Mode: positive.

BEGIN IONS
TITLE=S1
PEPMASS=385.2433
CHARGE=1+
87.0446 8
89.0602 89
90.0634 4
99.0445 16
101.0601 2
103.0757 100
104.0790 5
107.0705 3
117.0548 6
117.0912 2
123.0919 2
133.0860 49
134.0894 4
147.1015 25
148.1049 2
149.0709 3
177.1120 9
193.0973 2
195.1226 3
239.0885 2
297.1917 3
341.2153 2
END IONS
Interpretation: Ion formula C17H37O9+; adduct and structure open. Class: Organooxygen compounds. (p = 1.00). Retention 149 s.
Assigned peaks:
m/z 177.1120 C8H17O4+
m/z 147.1015 C7H15O3+
m/z 117.0548 C5H9O3+
m/z 103.0757 C5H11O2+
m/z 99.0445 C5H7O2+
m/z 89.0602 C4H9O2+
m/z 87.0446 C4H7O2+

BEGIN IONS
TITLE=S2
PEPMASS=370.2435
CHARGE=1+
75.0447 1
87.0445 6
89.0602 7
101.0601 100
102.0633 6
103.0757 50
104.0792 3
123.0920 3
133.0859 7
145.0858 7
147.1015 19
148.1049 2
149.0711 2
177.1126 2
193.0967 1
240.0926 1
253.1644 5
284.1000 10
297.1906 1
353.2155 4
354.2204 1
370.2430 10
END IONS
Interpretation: Ion C16H36NO8+, likely [M+NH4]+ of C16H32O8; structure open. (p = 1.00). Retention 149 s.
Candidates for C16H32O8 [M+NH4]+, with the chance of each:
CCC(=O)OCCOCCOCCOCCOCCOCCOC (0.19)
COCCOCCOCCOCCOCCOCCOCC1CO1 (0.13)
COCCOCCOCCOCCOCCOCCOCCC=O (0.09)
COCCOCCOCCOCCOCCOCCOCC(C)=O (in silico) (0.04)
something else (0.55)
Assigned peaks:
m/z 370.2430 C16H36NO8+ (precursor)
m/z 253.1644 C11H25O6+
m/z 147.1015 C7H15O3+
m/z 145.0858 C7H13O3+
m/z 103.0757 C5H11O2+
m/z 101.0601 C5H9O2+
m/z 89.0602 C4H9O2+
m/z 87.0445 C4H7O2+

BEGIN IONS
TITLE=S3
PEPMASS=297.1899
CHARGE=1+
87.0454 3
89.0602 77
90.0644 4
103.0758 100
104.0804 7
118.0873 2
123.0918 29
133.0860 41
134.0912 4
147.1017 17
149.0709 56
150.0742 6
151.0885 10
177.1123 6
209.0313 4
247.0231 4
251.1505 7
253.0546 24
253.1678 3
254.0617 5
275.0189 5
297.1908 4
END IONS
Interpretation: Ion C13H29O7+, likely [M+H]+ of C13H28O7; structure open. (p = 1.00). Retention 151 s.
Candidates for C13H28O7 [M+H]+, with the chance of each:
hexaethylene glycol monomethyl ether, COCCOCCOCCOCCOCCOCCO (0.53)
something else (0.47)
Assigned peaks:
m/z 297.1908 C13H29O7+ (precursor)
m/z 251.1505 C11H23O6+
m/z 177.1123 C8H17O4+
m/z 147.1017 C7H15O3+
m/z 103.0758 C5H11O2+
m/z 89.0602 C4H9O2+

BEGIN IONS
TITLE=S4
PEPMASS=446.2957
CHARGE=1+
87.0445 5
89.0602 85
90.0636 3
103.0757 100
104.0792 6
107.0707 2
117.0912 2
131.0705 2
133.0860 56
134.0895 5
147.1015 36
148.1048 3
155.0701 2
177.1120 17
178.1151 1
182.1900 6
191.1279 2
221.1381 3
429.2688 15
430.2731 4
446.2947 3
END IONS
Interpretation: Ion C19H44NO10+, likely [M+NH4]+ of C19H40O10; structure open. Class: Organooxygen compounds. (p = 1.00). Retention 158 s.
Candidates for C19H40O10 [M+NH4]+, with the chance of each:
nonaethylene glycol monomethyl ether, COCCOCCOCCOCCOCCOCCOCCOCCOCCO (0.50)
something else (0.50)
Assigned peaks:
m/z 446.2947 C19H44NO10+ (precursor)
m/z 429.2688 C19H41O10+
m/z 182.1900 C12H24N+
m/z 177.1120 C8H17O4+
m/z 147.1015 C7H15O3+
m/z 103.0757 C5H11O2+
m/z 89.0602 C4H9O2+
m/z 87.0445 C4H7O2+

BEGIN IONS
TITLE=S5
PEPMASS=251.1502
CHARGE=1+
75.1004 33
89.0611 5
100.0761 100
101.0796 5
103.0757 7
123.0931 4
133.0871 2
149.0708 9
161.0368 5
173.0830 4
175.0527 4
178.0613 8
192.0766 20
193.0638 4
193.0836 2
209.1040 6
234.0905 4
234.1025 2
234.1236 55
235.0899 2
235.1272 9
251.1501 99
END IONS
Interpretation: Ion C12H19N4O2+, likely [M+H]+ of C12H18N4O2; structure open. Class: Benzene and substituted derivatives. (p = 0.98). Retention 154 s.
Assigned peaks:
m/z 251.1501 C12H19N4O2+ (precursor)
m/z 234.1236 C12H16N3O2+
m/z 209.1040 C9H13N4O2+
m/z 192.0766 C9H10N3O2+
m/z 178.0613 C8H8N3O2+
m/z 149.0708 C8H9N2O+
m/z 103.0757 C5H11O2+
m/z 100.0761 C5H10NO+

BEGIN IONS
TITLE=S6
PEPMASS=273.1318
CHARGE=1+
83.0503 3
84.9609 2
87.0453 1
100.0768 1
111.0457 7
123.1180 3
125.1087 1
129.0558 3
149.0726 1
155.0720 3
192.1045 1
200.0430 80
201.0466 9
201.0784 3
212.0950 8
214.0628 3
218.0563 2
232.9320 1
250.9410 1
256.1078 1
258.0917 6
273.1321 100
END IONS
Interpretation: Ion C12H18N4NaO2+, likely [M+Na]+ of C12H18N4O2; structure open. Class: Benzene and substituted derivatives. Another ion of the same compound would help confirm this. (p = 0.92). Retention 157 s.
Assigned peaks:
m/z 273.1321 C12H18N4NaO2+ (precursor)
m/z 200.0430 C8H7N3NaO2+
m/z 111.0457 C6H7O2+

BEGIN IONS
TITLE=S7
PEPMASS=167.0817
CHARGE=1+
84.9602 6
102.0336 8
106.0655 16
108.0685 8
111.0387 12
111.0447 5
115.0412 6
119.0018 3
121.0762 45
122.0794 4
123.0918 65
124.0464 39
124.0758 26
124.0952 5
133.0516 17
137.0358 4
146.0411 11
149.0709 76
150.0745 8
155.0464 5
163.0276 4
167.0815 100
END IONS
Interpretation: Ion C8H11N2O2+, likely [M+H]+ of C8H10N2O2; structure open. (p = 0.99). Retention 149 s.
Assigned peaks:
m/z 167.0815 C8H11N2O2+ (precursor)
m/z 149.0709 C8H9N2O+
m/z 137.0358 C6H5N2O2+
m/z 124.0758 C7H10NO+
m/z 123.0918 C7H11N2+
m/z 121.0762 C7H9N2+
m/z 111.0447 C6H7O2+
m/z 106.0655 C7H8N+
m/z 102.0336 C7H4N+

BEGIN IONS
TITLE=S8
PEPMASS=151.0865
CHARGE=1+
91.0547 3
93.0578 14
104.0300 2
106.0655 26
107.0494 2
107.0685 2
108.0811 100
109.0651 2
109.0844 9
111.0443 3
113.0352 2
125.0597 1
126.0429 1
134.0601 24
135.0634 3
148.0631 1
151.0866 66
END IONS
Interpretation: Ion C8H11N2O+, likely [M+H]+ of C8H10N2O; structure open. (p = 0.99). Retention 148 s.
Candidates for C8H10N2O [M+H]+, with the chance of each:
(4-methylphenyl)urea, Cc1ccc(NC(N)=O)cc1 (0.16)
(3-methylphenyl)urea, Cc1cccc(NC(N)=O)c1 (0.05)
(2-methylphenyl)urea, Cc1ccccc1NC(N)=O (0.05)
something else (0.74)
Assigned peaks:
m/z 151.0866 C8H11N2O+ (precursor)
m/z 134.0601 C8H8NO+
m/z 108.0811 C7H10N+
m/z 106.0655 C7H8N+

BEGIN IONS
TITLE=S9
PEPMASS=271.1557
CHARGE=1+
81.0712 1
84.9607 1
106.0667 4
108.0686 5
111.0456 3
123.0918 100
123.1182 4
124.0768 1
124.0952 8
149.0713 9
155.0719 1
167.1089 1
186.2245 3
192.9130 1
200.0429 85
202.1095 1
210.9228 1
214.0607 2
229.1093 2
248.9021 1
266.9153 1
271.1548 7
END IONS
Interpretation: Ion C15H19N4O+, likely [M+H]+ of C15H18N4O; structure open. Class: Benzene and substituted derivatives. (p = 0.92). Retention 151 s.
Candidates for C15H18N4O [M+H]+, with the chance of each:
1,3-bis(5-amino-2-methylphenyl)urea, Cc1ccc(N)cc1NC(=O)Nc1cc(N)ccc1C (0.18)
1,3-bis(3-amino-4-methylphenyl)urea, Cc1ccc(NC(=O)Nc2ccc(C)c(N)c2)cc1N (0.18)
1,3-bis(3-amino-2-methylphenyl)urea, Cc1c(N)cccc1NC(=O)Nc1cccc(N)c1C (0.06)
1-(3-amino-4-methylphenyl)-3-(5-amino-2-methylphenyl)urea, Cc1ccc(NC(=O)Nc2cc(N)ccc2C)cc1N (0.04)
something else (0.54)
Assigned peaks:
m/z 271.1548 C15H19N4O+ (precursor)
m/z 149.0713 C8H9N2O+
m/z 123.0918 C7H11N2+
m/z 106.0667 C7H8N+

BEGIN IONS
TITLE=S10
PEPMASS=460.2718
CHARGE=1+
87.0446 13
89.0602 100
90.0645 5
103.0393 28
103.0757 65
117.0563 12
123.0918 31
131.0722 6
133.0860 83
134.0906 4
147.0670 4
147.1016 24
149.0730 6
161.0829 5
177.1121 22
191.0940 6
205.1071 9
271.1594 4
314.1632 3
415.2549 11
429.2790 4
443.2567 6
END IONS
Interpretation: Ion C19H42NO11+, likely [M+NH4]+ of C19H38O11; structure open. Class: Carboxylic acids and derivatives. (p = 0.98). Retention 154 s.
Candidates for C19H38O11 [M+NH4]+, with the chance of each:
O=C(O)CCOCCOCCOCCOCCOCCOCCOCCOCCO (0.11)
COC(=O)COCCOCCOCCOCCOCCOCCOCCOCCO (0.09)
something else (0.80)
Assigned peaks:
m/z 415.2549 C18H39O10+
m/z 205.1071 C9H17O5+
m/z 177.1121 C8H17O4+
m/z 161.0829 C7H13O4+
m/z 147.1016 C7H15O3+
m/z 147.0670 C6H11O4+
m/z 131.0722 C6H11O3+
m/z 117.0563 C5H9O3+
m/z 103.0757 C5H11O2+
m/z 103.0393 C4H7O3+
m/z 89.0602 C4H9O2+
m/z 87.0446 C4H7O2+

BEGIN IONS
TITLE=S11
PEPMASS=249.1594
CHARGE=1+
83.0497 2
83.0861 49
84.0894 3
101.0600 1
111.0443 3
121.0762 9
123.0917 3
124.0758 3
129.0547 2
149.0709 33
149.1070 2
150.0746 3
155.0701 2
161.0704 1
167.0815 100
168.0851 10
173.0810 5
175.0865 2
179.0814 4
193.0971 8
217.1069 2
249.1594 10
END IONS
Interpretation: Ion C14H21N2O2+, likely [M+H]+ of C14H20N2O2; structure open. Class: Benzene and substituted derivatives. (p = 0.93). Retention 147 s.
Assigned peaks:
m/z 249.1594 C14H21N2O2+ (precursor)
m/z 193.0971 C10H13N2O2+
m/z 179.0814 C9H11N2O2+
m/z 167.0815 C8H11N2O2+
m/z 149.0709 C8H9N2O+
m/z 121.0762 C7H9N2+
m/z 83.0861 C6H11+

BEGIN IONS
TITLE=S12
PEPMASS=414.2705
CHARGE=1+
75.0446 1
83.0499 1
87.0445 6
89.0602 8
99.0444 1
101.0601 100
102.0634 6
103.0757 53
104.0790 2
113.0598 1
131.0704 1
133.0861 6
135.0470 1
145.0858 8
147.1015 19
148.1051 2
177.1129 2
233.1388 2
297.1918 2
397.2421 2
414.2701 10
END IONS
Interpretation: Ion C18H40NO9+, likely [M+NH4]+ of C18H36O9; structure open. (p = 0.94). Retention 157 s.
Candidates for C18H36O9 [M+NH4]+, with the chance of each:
CCOC(=O)CCOCCOCCOCCOCCOCCOCCOC (0.38)
COCCOCCOCCOCCOCCOCCOCCOCCC=O (0.15)
COCCOCCOCCOCCOCCOCCOCCCC(=O)OC (in silico) (0.04)
something else (0.43)
Assigned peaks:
m/z 414.2701 C18H40NO9+ (precursor)
m/z 147.1015 C7H15O3+
m/z 145.0858 C7H13O3+
m/z 103.0757 C5H11O2+
m/z 101.0601 C5H9O2+
m/z 89.0602 C4H9O2+
m/z 87.0445 C4H7O2+

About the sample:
Organism: Homo sapiens
MS platform: Q Exactive
Preparation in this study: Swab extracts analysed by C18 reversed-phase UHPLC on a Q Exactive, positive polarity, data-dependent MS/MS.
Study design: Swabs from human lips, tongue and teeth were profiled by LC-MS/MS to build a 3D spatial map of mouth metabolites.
Method: C18 RP-UHPLC, Q Exactive, positive mode
Material: mouth swab
Data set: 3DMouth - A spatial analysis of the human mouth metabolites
